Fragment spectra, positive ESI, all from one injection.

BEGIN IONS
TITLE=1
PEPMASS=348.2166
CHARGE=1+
348.217 149 precursor
332.256 37
330.250 65
286.189 75
285.185 999 C19H25O2+ (CH5NO2 lost)
255.211 74 C19H27+ (CH3NO4 lost)
239.179 146 C18H23+ (C2H7NO4 lost)
215.107 54 C14H15O2+ (C6H15NO2 lost)
203.107 492 C13H15O2+ (C7H15NO2 lost)
189.091 68 C12H13O2+ (C8H17NO2 lost)
185.902 44
173.133 51 C13H17+ (C7H13NO4 lost)
163.076 73 C10H11O2+ (C10H19NO2 lost)
161.180 44
161.132 49 C12H17+ (C8H13NO4 lost)
157.102 102 C12H13+ (C8H17NO4 lost)
143.086 55 C11H11+
133.101 97 C10H13+
119.086 43 C9H11+
109.102 223 C8H13+
95.086 94 C7H11+
91.055 49 C7H7+
END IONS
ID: Ion C20H30NO4+, likely [M+NH4]+ of C20H26O4; structure open. Class: Prenol lipids. Observed at 313 s.
Ranked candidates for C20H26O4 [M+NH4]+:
- CC(C(=O)O)c1ccc2c(c1)CCC1C(C)(C(=O)O)CCCC21C (0.36)
- something else (0.64)

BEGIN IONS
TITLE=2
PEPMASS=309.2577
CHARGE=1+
309.258 999 precursor
253.194 52
227.180 59 C17H23+ (C6H10 lost)
215.179 78 C16H23+ (C7H10 lost)
213.164 120 C16H21+ (C7H12 lost)
201.164 89 C15H21+ (C8H12 lost)
199.149 139 C15H19+ (C8H14 lost)
175.148 56 C13H19+ (C10H14 lost)
161.132 129 C12H17+ (C11H16 lost)
159.117 82 C12H15+ (C11H18 lost)
149.133 89 C11H17+ (C12H16 lost)
147.117 125 C11H15+ (C12H18 lost)
145.101 159 C11H13+ (C12H20 lost)
135.117 60 C10H15+ (C13H18 lost)
133.102 56 C10H13+ (C13H20 lost)
121.101 53 C9H13+ (C14H20 lost)
109.102 79 C8H13+
107.086 131 C8H11+
105.070 50 C8H9+
95.086 111 C7H11+
93.070 85 C7H9+
81.071 111 C6H9+
END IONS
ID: Composition C23H33+; not identified further. Another ion of the same compound would help confirm this. Observed at 313 s.

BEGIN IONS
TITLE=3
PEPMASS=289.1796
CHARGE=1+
289.179 320 precursor
271.169 244 C18H23O2+ (H2O lost)
261.185 64 C17H25O2+ (CO lost)
217.122 51
215.108 129 C14H15O2+ (C4H10O lost)
205.123 98 C13H17O2+ (C5H8O lost)
203.106 212 C13H15O2+ (C5H10O lost)
192.110 53
191.107 999 C12H15O2+ (C6H10O lost)
189.091 92 C12H13O2+ (C6H12O lost)
177.091 316 C11H13O2+ (C7H12O lost)
175.112 78 C12H15O+ (C6H10O2 lost)
151.075 703 C9H11O2+ (C9H14O lost)
147.117 66 C11H15+ (C7H10O3 lost)
145.102 62 C11H13+ (C7H12O3 lost)
109.102 88 C8H13+ (C10H12O3 lost)
106.087 241
95.086 128 C7H11+ (C11H14O3 lost)
88.076 197
81.070 94 C6H9+
71.086 53 C5H11+
70.066 50
END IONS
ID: Composition C18H25O3+; not identified further. Observed at 314 s.

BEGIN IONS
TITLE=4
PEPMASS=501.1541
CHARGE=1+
407.112 199 C23H19O7+ (C6H6O lost)
395.113 163 C22H19O7+ (C7H6O lost)
349.107 46
313.071 240 C17H13O6+ (C12H12O2 lost)
301.070 118 C16H13O6+
289.071 73 C15H13O6+
271.060 148 C15H11O5+
267.065 35
259.061 68 C14H11O5+
255.065 75 C15H11O4+
245.081 33
243.066 39
195.029 310 C9H7O5+
191.033 59
183.029 99 C8H7O5+
177.018 73 C9H5O4+
171.117 31
165.018 67 C8H5O4+
151.039 82 C8H7O3+
139.039 31
123.045 65 C7H7O2+
107.050 999 C7H7O+
END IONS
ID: Ion C29H25O8+, likely [M+H]+ of C29H24O8; structure open. Class: Diarylheptanoids. Observed at 315 s.
Ranked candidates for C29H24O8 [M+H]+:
- gericudranin D, O=C1c2c(O)c(Cc3ccc(O)cc3)c(O)c(Cc3ccc(O)cc3)c2OC(c2ccc(O)cc2)C1O (0.14)
- something else (0.86)

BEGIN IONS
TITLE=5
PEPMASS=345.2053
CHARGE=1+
345.210 58 precursor
328.196 62
327.195 213 C21H27O3+ (H2O lost)
313.107 98
267.174 999 C19H23O+ (C2H6O3 lost)
255.210 56
253.196 59 C19H25+ (C2H4O4 lost)
225.127 289 C16H17O+ (C5H12O3 lost)
187.112 380 C13H15O+ (C8H14O3 lost)
183.080 71 C13H11O+ (C8H18O3 lost)
173.096 74 C12H13O+ (C9H16O3 lost)
161.133 81 C12H17+ (C9H12O4 lost)
145.006 50
133.102 75 C10H13+
121.029 136 C7H5O2+
119.086 56 C9H11+
112.907 52
110.957 57
109.102 52 C8H13+
107.086 77 C8H11+
95.086 101 C7H11+
56.965 71
END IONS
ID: Composition C21H29O4+; not identified further. Observed at 315 s.

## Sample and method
Organism or sample type: Rattus norvegicus
Acquired on: Q Exactive
Study design: Male Sprague Dawley rats were fed a control diet or a prebiotic diet (galactooligosaccharides and polydextrose) and fecal and plasma metabolomes were profiled by untargeted LC-MS/MS. Some animals were also subjected to sleep deprivation or social defeat stress. Samples were taken over several time points, alongside environmental samples, blanks and standards.
Strain: Sprague Dawley
Time: time point 2
Treatment: prebiotic diet (GOS and polydextrose)
Latitude and longitude as deposited: 42.06 N, 87.67 W
Method: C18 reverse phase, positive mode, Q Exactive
Material: feces
Extract: methanol-water methanol-water (1:1)
Dataset: ONR Primary - Stool and Plasma
MassIVE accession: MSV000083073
